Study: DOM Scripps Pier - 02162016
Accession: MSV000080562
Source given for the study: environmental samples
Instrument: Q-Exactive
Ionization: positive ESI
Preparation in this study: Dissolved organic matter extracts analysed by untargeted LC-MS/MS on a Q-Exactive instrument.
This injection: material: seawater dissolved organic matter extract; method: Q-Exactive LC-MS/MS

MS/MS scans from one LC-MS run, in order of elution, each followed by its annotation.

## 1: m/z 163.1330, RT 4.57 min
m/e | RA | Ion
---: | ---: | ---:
79.055 | 249 | 
80.945 | 214 | 
89.060 | 5845 | C4H9O2+ loss of C4H10O
105.033 | 282 | 
107.050 | 280 | 
107.086 | 317 | 
114.092 | 210 | 
116.966 | 234 | 
117.070 | 415 | 
117.091 | 10000 | C6H13O2+ loss of C2H6O
135.044 | 569 | 
135.081 | 616 | 
139.982 | 778 | 
145.065 | 527 | 
163.134 | 257 | C8H19O3+ precursor
Result: Ion C8H19O3+, likely [M+H]+ of C8H18O3; structure open.
Chance of each structure for C8H18O3 [M+H]+: Diethylene glycol diethyl ether, CCOCCOCCOCC: 31% | 2,2-diethoxy-1-methoxypropane, CCOC(C)(COC)OCC: 12% | 1,1,2-triethoxyethane, CCOCC(OCC)OCC: 5% | 1,1-diethoxy-3-methoxypropane, CCOC(CCOC)OCC: 3% | 1,1-diethoxy-2-methoxypropane, CCOC(OCC)C(C)OC: 3% | something else: 46%

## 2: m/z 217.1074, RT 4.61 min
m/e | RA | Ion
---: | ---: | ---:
83.049 | 1711 | C5H7O+
83.086 | 213 | 
85.065 | 297 | 
89.024 | 253 | 
89.060 | 1161 | C4H9O2+
101.060 | 1625 | C5H9O2+
111.044 | 6890 | C6H7O2+
113.060 | 207 | 
127.075 | 472 | C7H11O2+ loss of C3H6O3
129.055 | 1787 | C6H9O3+ loss of C4H8O2
139.076 | 274 | 
155.070 | 10000 | C8H11O3+ loss of C2H6O2
173.081 | 9385 | C8H13O4+ loss of C2H4O
198.950 | 2920 | 
199.097 | 1069 | C10H15O4+ loss of H2O
217.107 | 7651 | C10H17O5+ precursor
Result: Composition C10H17O5+; not identified further.

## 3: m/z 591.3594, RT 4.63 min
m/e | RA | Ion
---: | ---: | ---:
87.044 | 1521 | C4H7O2+
89.060 | 10000 | C4H9O2+ (*CCOCCO)
95.049 | 306 | 
133.086 | 6650 | C6H13O3+ (*CCOCCOCCO)
177.113 | 1479 | C8H17O4+ (*CCOCCOCCOCCO)
Result: [M+H]+, C26H54O14, OCCOCCOCCOCCOCCOCCOCCOCCOCCOCCOCCOCCOCCO, HO-PEG13-OH [level 2]

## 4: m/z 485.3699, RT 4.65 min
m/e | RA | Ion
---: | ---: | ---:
83.086 | 159 | C6H11+
100.112 | 3467 | C6H14N+
111.044 | 229 | C6H7O2+
117.139 | 129 | 
128.071 | 249 | C6H10NO2+
182.154 | 464 | C11H20NO+
209.165 | 1333 | C12H21N2O+
210.149 | 2382 | C12H20NO2+
227.176 | 410 | C12H23N2O2+
228.160 | 212 | C12H22NO3+
242.176 | 334 | C13H24NO3+
259.202 | 552 | C13H27N2O3+
326.281 | 117 | 
336.229 | 126 | 
337.212 | 204 | 
343.308 | 216 | C18H39N4O2+
361.129 | 122 | 
389.125 | 116 | 
435.331 | 118 | 
453.344 | 424 | C24H45N4O4+ loss of CH4O
467.360 | 336 | C25H47N4O4+ loss of H2O
485.370 | 10000 | C25H49N4O5+ precursor
Result: Ion C25H49N4O5+, likely [M+H]+ of C25H48N4O5; structure open.

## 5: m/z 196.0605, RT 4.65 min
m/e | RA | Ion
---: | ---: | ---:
122.024 | 200 | 
140.034 | 10000 | C6H6NO3+ loss of C3H4O
154.050 | 452 | C7H8NO3+ loss of C2H2O
178.050 | 576 | C9H8NO3+ loss of H2O
182.045 | 6592 | C8H8NO4+ loss of CH2
196.061 | 5215 | C9H10NO4+ precursor
Result: Ion C9H10NO4+, likely [M+H]+ of C9H9NO4; structure open.
Chance of each structure for C9H9NO4 [M+H]+: COC(=O)c1cccc(C(=O)OC)n1: 37% | something else: 63%

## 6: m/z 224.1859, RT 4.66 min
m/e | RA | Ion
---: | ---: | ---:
87.080 | 221 | 
117.091 | 1248 | C6H13O2+
121.065 | 209 | 
131.107 | 10000 | C7H15O2+ loss of C3H11NO2
150.092 | 1105 | 
163.076 | 202 | 
164.070 | 317 | 
166.086 | 267 | 
182.081 | 219 | 
189.149 | 300 | 
192.066 | 431 | 
192.102 | 452 | 
192.139 | 216 | 
206.117 | 349 | 
206.154 | 366 | 
207.159 | 4241 | C10H23O4+ loss of NH3
Result: Ion C10H26NO4+, likely [M+NH4]+ of C10H22O4; structure open. Class: Organooxygen compounds.
Chance of each structure for C10H22O4 [M+NH4]+: COCC(C)OCC(C)OCC(C)O: 20% | 1-[1-(2-methoxypropoxy)propan-2-yloxy]propan-2-ol, COC(C)COCC(C)OCC(C)O: 5% | 3-[3-(3-methoxypropoxy)propoxy]propan-1-ol, COCCCOCCCOCCCO: 4% | 1-[2-(2-methoxypropoxy)propoxy]propan-2-ol, COC(C)COC(C)COCC(C)O: 4% | something else: 67%

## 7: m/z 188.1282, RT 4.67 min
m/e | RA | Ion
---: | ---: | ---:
83.086 | 4829 | C6H11+
84.045 | 238 | 
86.097 | 492 | C5H12N+
93.070 | 519 | C7H9+ loss of C2H9NO3
95.086 | 465 | C7H11+ loss of C2H7NO3
110.068 | 498 | 
110.097 | 506 | C7H12N+ loss of C2H6O3
111.081 | 5371 | C7H11O+ loss of C2H7NO2
121.065 | 358 | 
128.071 | 517 | C6H10NO2+ loss of C3H8O
128.107 | 2871 | C7H14NO+ loss of C2H4O2
129.091 | 419 | C7H13O2+ loss of C2H5NO
138.063 | 895 | 
138.091 | 1273 | C8H12NO+ loss of CH6O2
139.076 | 7725 | C8H11O2+ loss of CH7NO
140.071 | 275 | 
143.107 | 577 | C8H15O2+ loss of CH3NO
146.081 | 292 | 
156.102 | 10000 | C8H14NO2+ loss of CH4O
157.086 | 1716 | C8H13O3+ loss of CH5N
173.084 | 264 | 
174.113 | 3611 | C8H16NO3+ loss of CH2
Result: Ion C9H18NO3+, likely [M+H]+ of C9H17NO3; structure open. Class: Fatty Acyls.
Chance of each structure for C9H17NO3 [M+H]+: methyl 8-amino-8-oxooctanoate, COC(=O)CCCCCCC(N)=O: 35% | 9-amino-9-oxononanoic acid, NC(=O)CCCCCCCC(=O)O: 4% | something else: 61%

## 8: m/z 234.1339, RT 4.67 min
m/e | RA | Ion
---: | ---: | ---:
83.049 | 249 | 
89.060 | 358 | 
101.060 | 392 | 
111.044 | 1827 | C6H7O2+
129.055 | 565 | C6H9O3+
155.070 | 2979 | C8H11O3+ loss of C2H9NO2
173.081 | 4241 | C8H13O4+ loss of C2H7NO
199.097 | 709 | C10H15O4+ loss of H2O + NH3
217.107 | 10000 | C10H17O5+ loss of NH3
Result: Composition C10H20NO5+; not identified further.

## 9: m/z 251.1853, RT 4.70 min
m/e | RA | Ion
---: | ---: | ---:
99.081 | 683 | C6H11O+
101.096 | 262 | 
115.075 | 287 | 
117.091 | 10000 | C6H13O2+
135.102 | 446 | C6H15O3+
175.133 | 1350 | C9H19O3+ loss of C3H8O2
193.144 | 322 | 
219.114 | 208 | 
233.175 | 290 | 
251.186 | 2544 | C12H27O5+ precursor
Result: Composition C12H27O5+; not identified further. Class: Organooxygen compounds.

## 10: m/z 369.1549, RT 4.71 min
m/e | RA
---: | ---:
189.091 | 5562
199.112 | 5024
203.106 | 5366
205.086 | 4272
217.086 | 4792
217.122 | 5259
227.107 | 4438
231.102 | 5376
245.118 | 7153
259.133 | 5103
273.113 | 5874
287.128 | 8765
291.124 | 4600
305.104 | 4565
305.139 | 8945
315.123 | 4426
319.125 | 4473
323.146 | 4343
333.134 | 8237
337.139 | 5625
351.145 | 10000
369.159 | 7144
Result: Not annotated.

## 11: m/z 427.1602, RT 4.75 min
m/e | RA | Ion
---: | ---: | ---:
173.096 | 6279 | C12H13O+
201.091 | 6724 | C13H13O2+
215.107 | 7690 | C14H15O2+
217.086 | 5913 | C13H13O3+
231.102 | 5703 | C14H15O3+
243.101 | 6250 | C15H15O3+
257.118 | 7119 | C16H17O3+
259.096 | 5371 | C15H15O4+
271.100 | 5444 | 
285.112 | 7583 | C17H17O4+
299.127 | 7686 | C18H19O4+
303.123 | 7534 | C17H19O5+
313.107 | 5513 | C18H17O5+
317.108 | 5537 | 
317.136 | 5942 | 
331.117 | 9932 | C18H19O6+ loss of C2H8O4
345.133 | 10000 | C19H21O6+ loss of CH6O4
349.130 | 8555 | C18H21O7+ loss of C2H6O3
363.146 | 8545 | 
377.127 | 6436 | 
391.138 | 9062 | C20H23O8+ loss of 2 H2O
409.151 | 8887 | C20H25O9+ loss of H2O
Result: Composition C20H27O10+; not identified further.

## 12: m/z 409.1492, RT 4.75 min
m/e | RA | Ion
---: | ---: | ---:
201.091 | 2935 | C13H13O2+
215.107 | 3418 | C14H15O2+
227.107 | 3047 | C15H15O2+
239.107 | 2830 | C16H15O2+
253.122 | 3052 | C17H17O2+
257.117 | 3770 | C16H17O3+
267.102 | 2925 | C17H15O3+
271.099 | 3245 | 
271.131 | 3149 | 
285.112 | 4729 | C17H17O4+
299.127 | 4690 | C18H19O4+
303.123 | 3567 | C17H19O5+
313.107 | 3625 | C18H17O5+ loss of C2H8O4
317.140 | 3430 | C18H21O5+ loss of C2H4O4
327.123 | 4653 | C19H19O5+ loss of CH6O4
331.120 | 4006 | 
345.134 | 6523 | C19H21O6+ loss of CH2O2 + H2O
363.146 | 5171 | 
373.128 | 5649 | C20H21O7+ loss of 2 H2O
377.131 | 3674 | 
391.139 | 8975 | C20H23O8+ loss of H2O
409.152 | 10000 | C20H25O9+ precursor
Result: Ion C20H25O9+, likely [M+H]+ of C20H24O9; structure open.
Chance of each structure for C20H24O9 [M+H]+: Eurycomanone, C=C1C(O)C2(O)OCC34C(CC5C(C)=CC(=O)C(O)C5(C)C23)OC(=O)C(O)C14O: 10% | CC1C(=O)OC2C(O)C34C5CC(C(C)(C)C)C36CC(=O)OC6OC4(C(=O)O5)C12O: 8% | CC1=CC(=O)C(O)C2(C)C1CC1OC(=O)C(O)C3(O)C(C)C4(O)C(=O)OCC13C42: 3% | something else: 79%

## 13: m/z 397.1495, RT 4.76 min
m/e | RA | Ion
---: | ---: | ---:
173.097 | 3967 | C12H13O+
189.091 | 4070 | C12H13O2+
213.092 | 4360 | C14H13O2+
227.107 | 4900 | C15H15O2+
231.102 | 5068 | C14H15O3+
245.117 | 5156 | C15H17O3+
255.102 | 4446 | C16H15O3+
259.096 | 4045 | 
273.112 | 7212 | C16H17O4+
287.128 | 5825 | C17H19O4+
291.123 | 4463 | C16H19O5+
301.107 | 6245 | C17H17O5+ loss of C2H8O4
305.139 | 4622 | C17H21O5+ loss of C2H4O4
315.123 | 7148 | C18H19O5+ loss of CH6O4
319.119 | 6465 | C17H19O6+ loss of C2H6O3
333.134 | 8066 | C18H21O6+ loss of CH2O2 + H2O
347.116 | 4021 | 
351.146 | 5527 | 
361.129 | 8340 | C19H21O7+ loss of 2 H2O
365.133 | 7632 | 
379.139 | 10000 | C19H23O8+ loss of H2O
397.149 | 9829 | C19H25O9+ precursor
Result: Composition C19H25O9+; not identified further.

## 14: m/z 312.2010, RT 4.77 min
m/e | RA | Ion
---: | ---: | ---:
83.086 | 244 | 
89.060 | 2300 | C4H9O2+
101.096 | 963 | C6H13O+
107.070 | 3157 | C4H11O3+
161.060 | 211 | 
163.039 | 467 | 
163.133 | 10000 | C8H19O3+
280.119 | 243 | 
294.134 | 464 | 
Result: Ion C13H30NO7+, likely [M+NH4]+ of C13H26O7; structure open.
Chance of each structure for C13H26O7 [M+NH4]+: CCCCOCCOCCOC1OCC(O)C(O)C1O (in silico): 11% | something else: 89%

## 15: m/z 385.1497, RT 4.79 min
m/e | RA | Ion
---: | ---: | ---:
173.096 | 6230 | C12H13O+
175.076 | 5288 | C11H11O2+
187.112 | 4902 | C13H15O+
191.107 | 4941 | C12H15O2+
201.091 | 5596 | C13H13O2+
215.107 | 6416 | C14H15O2+
219.102 | 6470 | C13H15O3+
231.102 | 5132 | C14H15O3+
243.102 | 6279 | C15H15O3+
247.096 | 6074 | C14H15O4+
261.112 | 7891 | C15H17O4+
271.096 | 5308 | C16H15O4+
275.126 | 5713 | 
289.107 | 9102 | C16H17O5+ loss of C2H8O4
303.122 | 7539 | C17H19O5+ loss of CH6O4
307.118 | 8574 | C16H19O6+ loss of C2H6O3
321.134 | 8936 | C17H21O6+ loss of CH2O2 + H2O
335.113 | 5220 | C17H19O7+ loss of CH6O2
339.145 | 5288 | C17H23O7+ loss of CH2O2
349.129 | 10000 | C18H21O7+ loss of 2 H2O
353.129 | 5654 | 
367.140 | 8428 | C18H23O8+ loss of H2O
Result: Composition C18H25O9+; not identified further.

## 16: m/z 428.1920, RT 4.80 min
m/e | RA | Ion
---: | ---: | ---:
215.107 | 3032 | C14H15O2+
273.113 | 2925 | 
287.128 | 3914 | C17H19O4+
315.123 | 3862 | C18H19O5+
329.138 | 4368 | C19H21O5+ loss of CH9NO4
333.134 | 3477 | C18H21O6+ loss of C2H9NO3
347.112 | 3867 | C18H19O7+ loss of C2H11NO2
347.150 | 6147 | C19H23O6+ loss of CH7NO3
350.126 | 3286 | 
357.134 | 3181 | C20H21O6+ loss of H9NO3
361.129 | 3284 | C19H21O7+ loss of CH9NO2
364.145 | 3474 | 
365.121 | 4473 | 
365.163 | 4250 | 
375.145 | 8647 | C20H23O7+ loss of 2 H2O + NH3
379.144 | 4077 | 
393.117 | 6396 | 
393.156 | 10000 | C20H25O8+ loss of H2O + NH3
396.121 | 3115 | 
411.126 | 3845 | 
411.173 | 6816 | 
428.191 | 4695 | C20H30NO9+ precursor
Result: Ion C20H30NO9+, likely [M+NH4]+ of C20H26O9; structure open.

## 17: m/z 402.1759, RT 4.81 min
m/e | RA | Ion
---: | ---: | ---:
203.106 | 2315 | C13H15O2+
205.087 | 2125 | C12H13O3+
219.102 | 2493 | C13H15O3+
229.087 | 2089 | 
247.097 | 2683 | 
261.113 | 3441 | C15H17O4+
275.091 | 2322 | C15H15O5+
275.125 | 2199 | 
289.107 | 4161 | C16H17O5+
293.101 | 2334 | 
303.122 | 3436 | C17H19O5+ loss of CH9NO4
307.118 | 4504 | C16H19O6+ loss of C2H9NO3
317.103 | 2485 | C17H17O6+ loss of CH11NO3
321.133 | 6779 | C17H21O6+ loss of CH7NO3
325.129 | 2441 | C16H21O7+ loss of C2H7NO2
335.113 | 2766 | C17H19O7+ loss of CH9NO2
339.108 | 2369 | C16H19O8+ loss of C2H9NO
339.145 | 4116 | C17H23O7+ loss of CH5NO2
349.129 | 7175 | C18H21O7+ loss of 2 H2O + NH3
353.124 | 4715 | C17H21O8+ loss of CH7NO
367.139 | 10000 | C18H23O8+ loss of H2O + NH3
385.151 | 3828 | C18H25O9+ loss of NH3
Result: Composition C18H28NO9+; not identified further.

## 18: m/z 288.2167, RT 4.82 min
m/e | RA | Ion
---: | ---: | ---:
88.076 | 405 | C4H10NO+
114.092 | 159 | 
115.039 | 155 | 
128.107 | 218 | 
129.111 | 222 | 
133.050 | 167 | 
142.086 | 206 | 
193.087 | 161 | 
195.102 | 158 | 
207.102 | 145 | 
212.165 | 345 | C12H22NO2+ loss of C3H8O2
221.082 | 172 | 
225.112 | 252 | 
235.097 | 148 | 
239.092 | 253 | 
253.107 | 335 | 
253.144 | 188 | 
256.191 | 7207 | C14H26NO3+ loss of CH4O
271.117 | 365 | 
271.154 | 146 | 
288.218 | 10000 | C15H30NO4+ precursor
Result: Composition C15H30NO4+; not identified further.

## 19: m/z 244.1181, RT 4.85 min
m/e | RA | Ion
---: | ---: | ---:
81.070 | 251 | 
84.081 | 461 | C5H10N+
107.086 | 206 | 
121.101 | 212 | 
124.076 | 906 | C7H10NO+
142.086 | 201 | 
149.096 | 283 | 
152.070 | 632 | C8H10NO2+ loss of C3H8O3
156.102 | 588 | C8H14NO2+ loss of C3H4O3
169.086 | 243 | 
184.097 | 4771 | C9H14NO3+ loss of C2H4O2
195.102 | 275 | 
209.117 | 260 | 
212.092 | 10000 | C10H14NO4+ loss of CH4O
226.125 | 329 | 
227.128 | 268 | 
Result: Ion C11H18NO5+, likely [M+H]+ of C11H17NO5; structure open.

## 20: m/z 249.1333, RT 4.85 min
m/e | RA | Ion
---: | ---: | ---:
83.049 | 1503 | C5H7O+
89.060 | 241 | 
97.065 | 959 | C6H9O+
101.060 | 354 | 
111.044 | 10000 | C6H7O2+
115.075 | 6323 | C6H11O2+
129.055 | 2993 | C6H9O3+
143.070 | 5117 | C7H11O3+
155.070 | 4128 | C8H11O3+ loss of C3H10O3
161.081 | 4211 | C7H13O4+ loss of C4H8O2
173.081 | 3105 | C8H13O4+ loss of C3H8O2
187.097 | 4456 | C9H15O4+ loss of C2H6O2
199.097 | 489 | C10H15O4+ loss of CH6O2
217.108 | 4570 | C10H17O5+ loss of CH4O
232.111 | 252 | 
Result: Ion C11H21O6+, likely [M+H]+ of C11H20O6; structure open.
Chance of each structure for C11H20O6 [M+H]+: 6-O-[2-(2-hydroxyethoxy)ethyl] 1-O-methyl hexanedioate, COC(=O)CCCCC(=O)OCCOCCO (in silico): 13% | O=C(O)CCCCCC(=O)OCCOCCO (in silico): 4% | something else: 83%

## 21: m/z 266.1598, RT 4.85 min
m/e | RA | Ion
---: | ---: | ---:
83.049 | 1004 | C5H7O+
97.065 | 716 | C6H9O+
101.060 | 248 | 
111.044 | 8521 | C6H7O2+
115.076 | 4490 | C6H11O2+
129.055 | 2257 | C6H9O3+
143.070 | 6997 | C7H11O3+
155.070 | 2947 | C8H11O3+
161.081 | 5962 | C7H13O4+
173.081 | 3147 | C8H13O4+ loss of C3H11NO2
187.097 | 5840 | C9H15O4+ loss of C2H9NO2
199.097 | 534 | C10H15O4+ loss of CH9NO2
206.081 | 225 | 
217.107 | 10000 | C10H17O5+ loss of CH7NO
234.076 | 229 | 
234.112 | 229 | 
248.131 | 280 | 
249.133 | 1990 | C11H21O6+ loss of NH3
Result: Ion C11H24NO6+, likely [M+NH4]+ of C11H20O6; structure open.
Chance of each structure for C11H20O6 [M+NH4]+: 6-O-[2-(2-hydroxyethoxy)ethyl] 1-O-methyl hexanedioate, COC(=O)CCCCC(=O)OCCOCCO (in silico): 15% | O=C(O)CCCCCC(=O)OCCOCCO (in silico): 3% | something else: 82%

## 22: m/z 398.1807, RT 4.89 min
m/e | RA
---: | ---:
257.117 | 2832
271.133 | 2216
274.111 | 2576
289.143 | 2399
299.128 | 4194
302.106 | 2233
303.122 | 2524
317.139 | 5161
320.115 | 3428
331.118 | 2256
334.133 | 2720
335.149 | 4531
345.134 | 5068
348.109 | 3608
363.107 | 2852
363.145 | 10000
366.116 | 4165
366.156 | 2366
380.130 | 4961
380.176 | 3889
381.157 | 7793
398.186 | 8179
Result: No annotation.

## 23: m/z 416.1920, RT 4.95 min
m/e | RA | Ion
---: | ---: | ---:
103.076 | 5356 | C5H11O2+
257.118 | 4319 | C16H17O3+
275.095 | 3879 | 
275.126 | 4551 | 
285.112 | 4460 | C17H17O4+
289.108 | 3898 | C16H17O5+
303.122 | 6492 | C17H19O5+
307.117 | 4373 | C16H19O6+
317.139 | 6113 | C18H21O5+ loss of CH9NO4
321.097 | 4384 | C16H17O7+ loss of C3H13NO2
321.133 | 6141 | C17H21O6+ loss of C2H9NO3
335.112 | 6407 | C17H19O7+ loss of C2H11NO2
335.150 | 6893 | C18H23O6+ loss of CH7NO3
345.134 | 4393 | C19H21O6+ loss of H9NO3
349.130 | 5291 | C18H21O7+ loss of CH9NO2
353.123 | 5859 | C17H21O8+ loss of C2H9NO
353.161 | 5003 | C18H25O7+ loss of CH5NO2
363.145 | 10000 | C19H23O7+ loss of 2 H2O + NH3
367.142 | 5268 | 
381.118 | 8701 | 
381.156 | 9554 | C19H25O8+ loss of H2O + NH3
399.169 | 4624 | 
Result: Ion C19H30NO9+, likely [M+NH4]+ of C19H26O9; structure open.

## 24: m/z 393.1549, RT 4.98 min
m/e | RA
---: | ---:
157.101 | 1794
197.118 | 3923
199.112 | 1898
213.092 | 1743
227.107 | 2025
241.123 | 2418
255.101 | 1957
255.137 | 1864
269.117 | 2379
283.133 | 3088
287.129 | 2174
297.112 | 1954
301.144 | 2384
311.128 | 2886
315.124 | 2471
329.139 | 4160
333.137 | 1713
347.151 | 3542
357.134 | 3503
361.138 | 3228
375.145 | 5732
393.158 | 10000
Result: Unassigned.

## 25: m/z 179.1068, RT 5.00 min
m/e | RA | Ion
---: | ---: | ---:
79.055 | 329 | C6H7+
91.054 | 765 | C7H7+ loss of C4H8O2
93.070 | 814 | C7H9+ loss of C4H6O2
95.049 | 312 | C6H7O+ loss of C5H8O
95.086 | 282 | C7H11+ loss of C4H4O2
97.040 | 377 | 
105.070 | 1098 | C8H9+ loss of C3H6O2
107.086 | 2039 | C8H11+ loss of C3H4O2
109.065 | 359 | C7H9O+ loss of C4H6O
119.049 | 538 | C8H7O+ loss of C3H8O
119.086 | 1074 | C9H11+ loss of C2H4O2
121.065 | 465 | C8H9O+ loss of C3H6O
123.081 | 306 | C8H11O+ loss of C3H4O
133.065 | 635 | C9H9O+ loss of C2H6O
133.101 | 3784 | C10H13+ loss of CH2O2
137.060 | 360 | C8H9O2+ loss of C3H6
137.096 | 520 | C9H13O+ loss of C2H2O
151.076 | 597 | C9H11O2+ loss of C2H4
151.112 | 405 | C10H15O+ loss of CO
161.060 | 861 | 
161.096 | 2095 | C11H13O+ loss of H2O
179.107 | 10000 | C11H15O2+ precursor
Result: Composition C11H15O2+; not identified further.
